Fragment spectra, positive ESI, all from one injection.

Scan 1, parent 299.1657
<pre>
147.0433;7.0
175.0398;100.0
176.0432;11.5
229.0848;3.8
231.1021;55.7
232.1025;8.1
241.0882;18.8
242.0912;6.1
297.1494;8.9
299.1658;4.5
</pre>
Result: Likely formula C19H22O3 ([M+H]+, ion C19H23O3+). Class: Coumarins and derivatives. RT 8.1 min.
Structure candidates for C19H22O3 [M+H]+, most likely first: 8-(3',3'-dimethylallyl)-7-(3',3'-dimethylallyloxy)coumarin, CC(C)=CCOc1ccc2ccc(=O)oc2c1CC=C(C)C (0.31); 7-(3-methylbut-2-enoxy)-6-(3-methylbut-2-enyl)chromen-2-one, CC(C)=CCOc1cc2oc(=O)ccc2cc1CC=C(C)C (0.04); something else (0.65)
Peak formulas, by exact mass: 147.0433 C9H7O2+; 175.0398 C10H7O3+; 231.1021 C14H15O3+; 241.0882 C15H13O3+; 299.1658 C19H23O3+ precursor

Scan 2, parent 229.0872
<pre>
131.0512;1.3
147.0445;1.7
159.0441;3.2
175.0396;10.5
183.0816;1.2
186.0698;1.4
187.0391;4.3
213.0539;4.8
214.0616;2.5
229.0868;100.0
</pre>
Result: Ion formula C14H13O3+; adduct and structure open. Class: Coumarins and derivatives. RT 8.1 min.
Peak formulas, by exact mass: 147.0445 C9H7O2+; 159.0441 C10H7O2+; 175.0396 C10H7O3+; 183.0816 C13H11O+; 187.0391 C11H7O3+; 213.0539 C13H9O3+; 229.0868 C14H13O3+ precursor

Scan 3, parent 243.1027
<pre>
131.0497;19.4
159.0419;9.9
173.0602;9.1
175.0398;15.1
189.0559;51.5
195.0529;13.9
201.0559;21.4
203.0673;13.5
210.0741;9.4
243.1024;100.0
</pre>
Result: Ion formula C15H15O3+; adduct and structure open. Class: Coumarins and derivatives. Possibly formed in the source. RT 8.1 min.
Peak formulas, by exact mass: 131.0497 C9H7O+; 173.0602 C11H9O2+; 175.0398 C10H7O3+; 189.0559 C11H9O3+; 201.0559 C12H9O3+; 243.1024 C15H15O3+ precursor

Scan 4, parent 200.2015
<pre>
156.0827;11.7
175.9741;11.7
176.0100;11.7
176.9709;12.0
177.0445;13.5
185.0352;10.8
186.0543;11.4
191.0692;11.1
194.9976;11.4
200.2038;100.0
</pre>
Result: Unknown. RT 8.2 min.

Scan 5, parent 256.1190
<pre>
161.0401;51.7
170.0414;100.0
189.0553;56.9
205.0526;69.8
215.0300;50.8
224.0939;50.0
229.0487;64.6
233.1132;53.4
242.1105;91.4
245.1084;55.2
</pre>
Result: Unknown. RT 8.4 min.

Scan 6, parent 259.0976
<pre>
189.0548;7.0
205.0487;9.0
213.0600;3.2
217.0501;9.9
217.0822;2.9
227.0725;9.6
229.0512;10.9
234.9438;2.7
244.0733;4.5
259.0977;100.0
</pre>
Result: Ion formula C15H15O4+; adduct and structure open. Possibly formed in the source. RT 8.4 min.
Peak formulas, by exact mass: 189.0548 C11H9O3+; 205.0487 C11H9O4+; 217.0501 C12H9O4+; 227.0725 C14H11O3+; 229.0512 C13H9O4+; 259.0977 C15H15O4+ precursor

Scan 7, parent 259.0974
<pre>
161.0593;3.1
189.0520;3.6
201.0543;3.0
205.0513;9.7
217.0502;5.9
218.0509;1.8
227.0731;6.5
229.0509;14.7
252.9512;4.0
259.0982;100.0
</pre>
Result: Ion formula C15H15O4+; adduct and structure open. Possibly formed in the source. RT 8.4 min.
Peak formulas, by exact mass: 161.0593 C10H9O2+; 201.0543 C12H9O3+; 205.0513 C11H9O4+; 217.0502 C12H9O4+; 229.0509 C13H9O4+; 259.0982 C15H15O4+ precursor

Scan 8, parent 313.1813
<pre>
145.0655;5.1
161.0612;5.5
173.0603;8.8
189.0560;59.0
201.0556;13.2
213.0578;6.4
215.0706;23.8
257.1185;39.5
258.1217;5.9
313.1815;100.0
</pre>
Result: Likely formula C20H24O3 ([M+H]+, ion C20H25O3+). RT 8.5 min.
Peak formulas, by exact mass: 145.0655 C10H9O+; 161.0612 C10H9O2+; 173.0603 C11H9O2+; 189.0560 C11H9O3+; 201.0556 C12H9O3+; 215.0706 C13H11O3+; 257.1185 C16H17O3+

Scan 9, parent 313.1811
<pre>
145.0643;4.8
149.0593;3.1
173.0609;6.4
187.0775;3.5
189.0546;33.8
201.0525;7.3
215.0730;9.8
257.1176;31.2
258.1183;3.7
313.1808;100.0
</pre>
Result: Likely formula C20H24O3 ([M+H]+, ion C20H25O3+). RT 8.6 min.
Peak formulas, by exact mass: 145.0643 C10H9O+; 149.0593 C9H9O2+; 173.0609 C11H9O2+; 187.0775 C12H11O2+; 189.0546 C11H9O3+; 257.1176 C16H17O3+; 313.1808 C20H25O3+ precursor

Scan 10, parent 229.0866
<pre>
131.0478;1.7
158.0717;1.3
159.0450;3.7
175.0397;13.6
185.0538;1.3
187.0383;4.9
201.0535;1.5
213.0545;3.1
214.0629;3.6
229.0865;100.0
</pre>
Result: Ion formula C14H13O3+; adduct and structure open. RT 8.7 min.
Peak formulas, by exact mass: 159.0450 C10H7O2+; 175.0397 C10H7O3+; 187.0383 C11H7O3+; 201.0535 C12H9O3+; 213.0545 C13H9O3+; 229.0865 C14H13O3+ precursor

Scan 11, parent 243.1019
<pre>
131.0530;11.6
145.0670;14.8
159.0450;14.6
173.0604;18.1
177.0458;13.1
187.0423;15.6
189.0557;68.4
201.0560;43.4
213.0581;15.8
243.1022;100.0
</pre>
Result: Ion formula C15H15O3+; adduct and structure open. Class: Coumarins and derivatives. RT 8.7 min.
Structure candidates for C15H16O4 [M+H-H2O]+, most likely first: Auraptenol, C=C(C)C(O)Cc1c(OC)ccc2ccc(=O)oc12 (0.20); something else (0.80)
Peak formulas, by exact mass: 159.0450 C10H7O2+; 173.0604 C11H9O2+; 189.0557 C11H9O3+; 201.0560 C12H9O3+; 243.1022 C15H15O3+ precursor

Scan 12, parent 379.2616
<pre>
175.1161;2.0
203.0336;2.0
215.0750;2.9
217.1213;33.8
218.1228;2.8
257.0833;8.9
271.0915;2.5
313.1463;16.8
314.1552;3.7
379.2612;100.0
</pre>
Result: Ion formula C24H36NaO2+; adduct and structure open. Another ion of the same compound would help confirm this. RT 8.7 min.

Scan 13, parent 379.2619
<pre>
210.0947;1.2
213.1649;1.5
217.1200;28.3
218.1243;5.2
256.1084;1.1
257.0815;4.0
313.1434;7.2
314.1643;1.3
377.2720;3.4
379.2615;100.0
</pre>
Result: Ion formula C24H36NaO2+; adduct and structure open. Another ion of the same compound would help confirm this. RT 8.7 min.
Peak formulas, by exact mass: 213.1649 C16H21+; 217.1200 C12H18NaO2+; 379.2615 C24H36NaO2+ precursor

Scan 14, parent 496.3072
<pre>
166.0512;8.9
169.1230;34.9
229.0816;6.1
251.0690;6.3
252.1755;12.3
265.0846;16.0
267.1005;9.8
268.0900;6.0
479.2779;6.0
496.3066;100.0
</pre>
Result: No confident match or formula. RT 9.0 min.

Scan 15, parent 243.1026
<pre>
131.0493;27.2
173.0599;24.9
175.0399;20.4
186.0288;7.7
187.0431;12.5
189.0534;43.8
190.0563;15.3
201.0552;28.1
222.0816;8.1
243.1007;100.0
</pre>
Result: Ion formula C15H15O3+; adduct and structure open. Class: Coumarins and derivatives. RT 9.2 min.
Structure candidates, most likely first: Auraptenol, C=C(C)C(O)Cc1c(OC)ccc2ccc(=O)oc12 as [M+H-H2O]+ (0.30); Meranzin, COc1ccc2ccc(=O)oc2c1CC(O)C(C)(C)O as [M+H-2H2O]+ (0.06); something else (0.64)
Peak formulas, by exact mass: 131.0493 C9H7O+; 173.0599 C11H9O2+; 175.0399 C10H7O3+; 189.0534 C11H9O3+; 201.0552 C12H9O3+; 243.1007 C15H15O3+ precursor

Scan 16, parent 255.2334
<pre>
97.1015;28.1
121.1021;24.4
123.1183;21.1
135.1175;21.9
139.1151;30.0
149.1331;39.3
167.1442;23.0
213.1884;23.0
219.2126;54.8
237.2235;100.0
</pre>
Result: Ion formula C16H31O2+; adduct and structure open. RT 9.3 min.
Peak formulas, by exact mass: 97.1015 C7H13+; 121.1021 C9H13+; 123.1183 C9H15+; 135.1175 C10H15+; 167.1442 C11H19O+; 219.2126 C16H27+; 237.2235 C16H29O+

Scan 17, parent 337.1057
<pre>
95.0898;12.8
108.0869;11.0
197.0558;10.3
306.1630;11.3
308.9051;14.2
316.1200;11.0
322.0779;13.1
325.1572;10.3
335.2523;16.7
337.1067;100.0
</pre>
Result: Unknown. RT 9.7 min.

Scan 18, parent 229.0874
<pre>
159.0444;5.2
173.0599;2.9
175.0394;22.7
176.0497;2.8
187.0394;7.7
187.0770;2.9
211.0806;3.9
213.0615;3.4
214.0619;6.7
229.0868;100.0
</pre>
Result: Likely formula C14H12O3 ([M+H]+, ion C14H13O3+). RT 9.8 min.
Structure candidates for C14H12O3 [M+H]+, most likely first: Seselin, CC1(C)C=Cc2c(ccc3ccc(=O)oc23)O1 (0.18); Xanthyletin, CC1(C)C=Cc2cc3ccc(=O)oc3cc2O1 (0.11); something else (0.71)
Peak formulas, by exact mass: 159.0444 C10H7O2+; 173.0599 C11H9O2+; 175.0394 C10H7O3+; 187.0394 C11H7O3+; 187.0770 C12H11O2+; 229.0868 C14H13O3+ precursor

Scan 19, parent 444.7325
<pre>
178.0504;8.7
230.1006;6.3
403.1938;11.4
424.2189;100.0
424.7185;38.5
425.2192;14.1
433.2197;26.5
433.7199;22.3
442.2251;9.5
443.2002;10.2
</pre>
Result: No confident match or formula. RT 9.8 min.

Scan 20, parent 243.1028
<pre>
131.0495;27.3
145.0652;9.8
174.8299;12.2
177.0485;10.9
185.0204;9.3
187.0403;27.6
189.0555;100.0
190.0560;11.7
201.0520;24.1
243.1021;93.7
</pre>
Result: Ion formula C15H15O3+; adduct and structure open. Class: Coumarins and derivatives. RT 9.9 min.
Structure candidates for C15H16O4 [M+H-H2O]+, most likely first: Auraptenol, C=C(C)C(O)Cc1c(OC)ccc2ccc(=O)oc12 (0.15); something else (0.85)
Peak formulas, by exact mass: 131.0495 C9H7O+; 145.0652 C10H9O+; 187.0403 C11H7O3+; 189.0555 C11H9O3+; 243.1021 C15H15O3+ precursor

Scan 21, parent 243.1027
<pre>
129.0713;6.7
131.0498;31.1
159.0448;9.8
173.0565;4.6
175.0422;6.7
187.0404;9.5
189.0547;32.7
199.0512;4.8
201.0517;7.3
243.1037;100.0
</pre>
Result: Ion formula C15H15O3+; adduct and structure open. Class: Coumarins and derivatives. RT 9.9 min.
Structure candidates for C15H18O5 [M+H-2H2O]+, most likely first: Meranzin, COc1ccc2ccc(=O)oc2c1CC(O)C(C)(C)O (0.14); 8-(2,3-dihydroxypentyl)-7-methoxychromen-2-one, CCC(O)C(O)Cc1c(OC)ccc2ccc(=O)oc12 (0.04); something else (0.82)
Peak formulas, by exact mass: 129.0713 C10H9+; 131.0498 C9H7O+; 159.0448 C10H7O2+; 187.0404 C11H7O3+; 189.0547 C11H9O3+; 243.1037 C15H15O3+ precursor

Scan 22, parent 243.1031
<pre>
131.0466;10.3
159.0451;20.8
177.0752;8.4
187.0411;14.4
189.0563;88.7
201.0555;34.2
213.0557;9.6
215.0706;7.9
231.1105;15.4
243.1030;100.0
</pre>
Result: Ion formula C15H15O3+; adduct and structure open. Class: Coumarins and derivatives. RT 10.0 min.
Peak formulas, by exact mass: 159.0451 C10H7O2+; 187.0411 C11H7O3+; 189.0563 C11H9O3+; 201.0555 C12H9O3+; 213.0557 C13H9O3+; 215.0706 C13H11O3+; 243.1030 C15H15O3+ precursor

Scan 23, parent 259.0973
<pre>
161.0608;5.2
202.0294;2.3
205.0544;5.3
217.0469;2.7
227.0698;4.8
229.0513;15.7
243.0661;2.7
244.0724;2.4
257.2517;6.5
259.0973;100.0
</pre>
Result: Ion formula C15H15O4+; adduct and structure open. RT 10.0 min.
Structure candidates for C15H14O4 [M+H]+, most likely first: 5-Methoxyseselin, COc1cc2c(c3oc(=O)ccc13)C=CC(C)(C)O2 (0.10); Xanthoxyletin, COc1c2c(cc3oc(=O)ccc13)OC(C)(C)C=C2 (0.07); something else (0.83)
Peak formulas, by exact mass: 161.0608 C10H9O2+; 227.0698 C14H11O3+; 229.0513 C13H9O4+; 243.0661 C14H11O4+; 259.0973 C15H15O4+ precursor

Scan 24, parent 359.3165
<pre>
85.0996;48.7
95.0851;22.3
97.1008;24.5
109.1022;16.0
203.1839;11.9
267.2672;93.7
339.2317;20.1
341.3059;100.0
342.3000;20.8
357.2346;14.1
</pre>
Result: Ion formula C21H43O4+; adduct and structure open. RT 10.2 min.
Peak formulas, by exact mass: 95.0851 C7H11+; 97.1008 C7H13+; 109.1022 C8H13+; 267.2672 C18H35O+; 341.3059 C21H41O3+

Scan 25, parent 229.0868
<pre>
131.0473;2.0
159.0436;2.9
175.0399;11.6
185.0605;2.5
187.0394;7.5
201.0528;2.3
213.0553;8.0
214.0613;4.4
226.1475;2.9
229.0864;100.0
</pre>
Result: Likely formula C14H12O3 ([M+H]+, ion C14H13O3+). RT 10.4 min.
Structure candidates for C14H12O3 [M+H]+, most likely first: Seselin, CC1(C)C=Cc2c(ccc3ccc(=O)oc23)O1 (0.19); Xanthyletin, CC1(C)C=Cc2cc3ccc(=O)oc3cc2O1 (0.11); something else (0.70)
Peak formulas, by exact mass: 159.0436 C10H7O2+; 175.0399 C10H7O3+; 185.0605 C12H9O2+; 187.0394 C11H7O3+; 213.0553 C13H9O3+; 229.0864 C14H13O3+ precursor

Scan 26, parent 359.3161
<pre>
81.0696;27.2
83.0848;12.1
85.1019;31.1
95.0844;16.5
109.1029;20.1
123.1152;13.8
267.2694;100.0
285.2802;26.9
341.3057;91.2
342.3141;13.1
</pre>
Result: Ion formula C21H43O4+; adduct and structure open. Class: Glycerolipids. RT 10.4 min.
Peak formulas, by exact mass: 81.0696 C6H9+; 83.0848 C6H11+; 85.1019 C6H13+; 95.0844 C7H11+; 267.2694 C18H35O+; 285.2802 C18H37O2+; 341.3057 C21H41O3+

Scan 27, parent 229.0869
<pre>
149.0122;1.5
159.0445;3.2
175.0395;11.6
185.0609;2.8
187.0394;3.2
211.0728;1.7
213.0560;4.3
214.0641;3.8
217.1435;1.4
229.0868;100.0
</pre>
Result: Ion formula C14H13O3+; adduct and structure open. RT 10.4 min.
Peak formulas, by exact mass: 159.0445 C10H7O2+; 175.0395 C10H7O3+; 185.0609 C12H9O2+; 187.0394 C11H7O3+; 213.0560 C13H9O3+; 229.0868 C14H13O3+ precursor

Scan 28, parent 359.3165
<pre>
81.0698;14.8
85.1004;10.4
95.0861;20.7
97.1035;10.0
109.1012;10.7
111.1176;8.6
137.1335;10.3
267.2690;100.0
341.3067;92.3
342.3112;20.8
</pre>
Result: Ion formula C21H43O4+; adduct and structure open. Class: Glycerolipids. RT 10.4 min.
Peak formulas, by exact mass: 81.0698 C6H9+; 85.1004 C6H13+; 95.0861 C7H11+; 109.1012 C8H13+; 111.1176 C8H15+; 137.1335 C10H17+; 267.2690 C18H35O+; 341.3067 C21H41O3+

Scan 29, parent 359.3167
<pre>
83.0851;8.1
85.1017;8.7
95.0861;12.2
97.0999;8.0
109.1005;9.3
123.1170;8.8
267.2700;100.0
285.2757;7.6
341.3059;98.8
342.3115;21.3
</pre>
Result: Ion formula C21H43O4+; adduct and structure open. Class: Glycerolipids. RT 10.4 min.
Peak formulas, by exact mass: 83.0851 C6H11+; 85.1017 C6H13+; 95.0861 C7H11+; 109.1005 C8H13+; 123.1170 C9H15+; 267.2700 C18H35O+; 341.3059 C21H41O3+

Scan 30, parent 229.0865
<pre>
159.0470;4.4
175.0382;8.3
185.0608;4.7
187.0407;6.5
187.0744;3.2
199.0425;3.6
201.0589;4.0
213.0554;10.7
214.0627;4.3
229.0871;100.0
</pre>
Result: Likely formula C14H12O3 ([M+H]+, ion C14H13O3+). RT 10.5 min.
Structure candidates for C14H12O3 [M+H]+, most likely first: Seselin, CC1(C)C=Cc2c(ccc3ccc(=O)oc23)O1 (0.19); Xanthyletin, CC1(C)C=Cc2cc3ccc(=O)oc3cc2O1 (0.11); something else (0.70)
Peak formulas, by exact mass: 175.0382 C10H7O3+; 185.0608 C12H9O2+; 187.0407 C11H7O3+; 187.0744 C12H11O2+; 213.0554 C13H9O3+

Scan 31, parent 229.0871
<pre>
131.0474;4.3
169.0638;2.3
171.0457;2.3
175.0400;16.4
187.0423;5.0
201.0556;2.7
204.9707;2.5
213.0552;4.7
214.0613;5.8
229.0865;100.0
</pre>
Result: Likely formula C14H12O3 ([M+H]+, ion C14H13O3+). RT 10.8 min.
Structure candidates for C14H12O3 [M+H]+, most likely first: Seselin, CC1(C)C=Cc2c(ccc3ccc(=O)oc23)O1 (0.18); Xanthyletin, CC1(C)C=Cc2cc3ccc(=O)oc3cc2O1 (0.11); something else (0.71)
Peak formulas, by exact mass: 169.0638 C12H9O+; 171.0457 C11H7O2+; 175.0400 C10H7O3+; 201.0556 C12H9O3+; 213.0552 C13H9O3+; 229.0865 C14H13O3+ precursor

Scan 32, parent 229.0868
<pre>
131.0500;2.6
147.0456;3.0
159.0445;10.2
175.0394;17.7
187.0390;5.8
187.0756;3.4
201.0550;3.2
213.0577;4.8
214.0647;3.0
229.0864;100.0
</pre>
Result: Likely formula C14H12O3 ([M+H]+, ion C14H13O3+). RT 10.9 min.
Structure candidates for C14H12O3 [M+H]+, most likely first: Seselin, CC1(C)C=Cc2c(ccc3ccc(=O)oc23)O1 (0.18); Xanthyletin, CC1(C)C=Cc2cc3ccc(=O)oc3cc2O1 (0.11); something else (0.71)
Peak formulas, by exact mass: 131.0500 C9H7O+; 147.0456 C9H7O2+; 159.0445 C10H7O2+; 175.0394 C10H7O3+; 187.0390 C11H7O3+; 187.0756 C12H11O2+; 201.0550 C12H9O3+; 229.0864 C14H13O3+ precursor

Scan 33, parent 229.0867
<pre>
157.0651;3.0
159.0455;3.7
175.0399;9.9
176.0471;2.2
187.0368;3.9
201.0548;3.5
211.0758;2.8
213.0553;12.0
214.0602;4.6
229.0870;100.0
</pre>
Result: Likely formula C14H12O3 ([M+H]+, ion C14H13O3+). RT 11.0 min.
Structure candidates for C14H12O3 [M+H]+, most likely first: Seselin, CC1(C)C=Cc2c(ccc3ccc(=O)oc23)O1 (0.19); Xanthyletin, CC1(C)C=Cc2cc3ccc(=O)oc3cc2O1 (0.11); something else (0.70)
Peak formulas, by exact mass: 157.0651 C11H9O+; 159.0455 C10H7O2+; 175.0399 C10H7O3+; 201.0548 C12H9O3+; 211.0758 C14H11O2+; 213.0553 C13H9O3+; 229.0870 C14H13O3+ precursor

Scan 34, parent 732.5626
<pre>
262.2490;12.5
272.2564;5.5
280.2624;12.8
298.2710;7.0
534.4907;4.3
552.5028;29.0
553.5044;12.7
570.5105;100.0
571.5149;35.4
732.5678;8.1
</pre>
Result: Likely formula C40H77NO10 ([M+H]+, ion C40H78NO10+). Class: Sphingolipids. RT 11.2 min.
Peak formulas, by exact mass: 280.2624 C18H34NO+; 534.4907 C34H64NO3+; 552.5028 C34H66NO4+; 570.5105 C34H68NO5+; 732.5678 C40H78NO10+ precursor

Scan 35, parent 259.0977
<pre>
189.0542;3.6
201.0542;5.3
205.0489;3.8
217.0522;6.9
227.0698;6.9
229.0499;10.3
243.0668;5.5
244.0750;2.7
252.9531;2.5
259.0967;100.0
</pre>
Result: Ion formula C15H15O4+; adduct and structure open. RT 11.3 min.
Peak formulas, by exact mass: 189.0542 C11H9O3+; 201.0542 C12H9O3+; 205.0489 C11H9O4+; 227.0698 C14H11O3+; 229.0499 C13H9O4+; 243.0668 C14H11O4+; 259.0967 C15H15O4+ precursor

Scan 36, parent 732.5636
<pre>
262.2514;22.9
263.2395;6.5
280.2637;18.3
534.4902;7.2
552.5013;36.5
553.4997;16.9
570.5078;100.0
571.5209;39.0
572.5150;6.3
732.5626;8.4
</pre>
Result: Likely formula C40H77NO10 ([M+H]+, ion C40H78NO10+). Class: Sphingolipids. RT 11.3 min.
Peak formulas, by exact mass: 262.2514 C18H32N+; 263.2395 C18H31O+; 280.2637 C18H34NO+; 534.4902 C34H64NO3+; 552.5013 C34H66NO4+; 553.4997 C38H65O2+; 570.5078 C34H68NO5+; 732.5626 C40H78NO10+ precursor

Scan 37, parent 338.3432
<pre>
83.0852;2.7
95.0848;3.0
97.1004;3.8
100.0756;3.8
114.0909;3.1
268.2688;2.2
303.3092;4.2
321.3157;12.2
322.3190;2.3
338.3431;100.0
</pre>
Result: Likely formula C22H43NO ([M+H]+, ion C22H44NO+). Class: Fatty Acyls. RT 11.3 min.
Peak formulas, by exact mass: 83.0852 C6H11+; 95.0848 C7H11+; 97.1004 C7H13+; 100.0756 C5H10NO+; 114.0909 C6H12NO+; 321.3157 C22H41O+; 338.3431 C22H44NO+ precursor

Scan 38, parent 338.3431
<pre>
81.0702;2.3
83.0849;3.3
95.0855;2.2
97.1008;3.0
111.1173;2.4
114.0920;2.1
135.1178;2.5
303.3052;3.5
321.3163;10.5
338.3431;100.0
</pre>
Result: C22H43NO, seen as [M+H]+: FA 22:1 amide. (fatty acid amide). RT 11.3 min.
Peak formulas, by exact mass: 81.0702 C6H9+; 83.0849 C6H11+; 95.0855 C7H11+; 97.1008 C7H13+; 111.1173 C8H15+; 114.0920 C6H12NO+; 135.1178 C10H15+; 303.3052 C22H39+; 321.3163 C22H41O+; 338.3431 C22H44NO+ precursor

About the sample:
Organism: Citrus sinensis
Acquired on: maXis 4G
Study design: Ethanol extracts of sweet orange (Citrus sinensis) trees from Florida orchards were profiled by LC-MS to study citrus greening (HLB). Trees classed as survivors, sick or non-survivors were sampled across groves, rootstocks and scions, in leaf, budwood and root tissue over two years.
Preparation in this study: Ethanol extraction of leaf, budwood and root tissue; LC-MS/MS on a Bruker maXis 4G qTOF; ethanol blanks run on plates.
This injection: material: Roots; strain: Parson Brown scion; setting: orchard grove; extract: ethanol; genotype: rootstock Sour Orange; health: Sick; disease rating: 3.5
Dataset: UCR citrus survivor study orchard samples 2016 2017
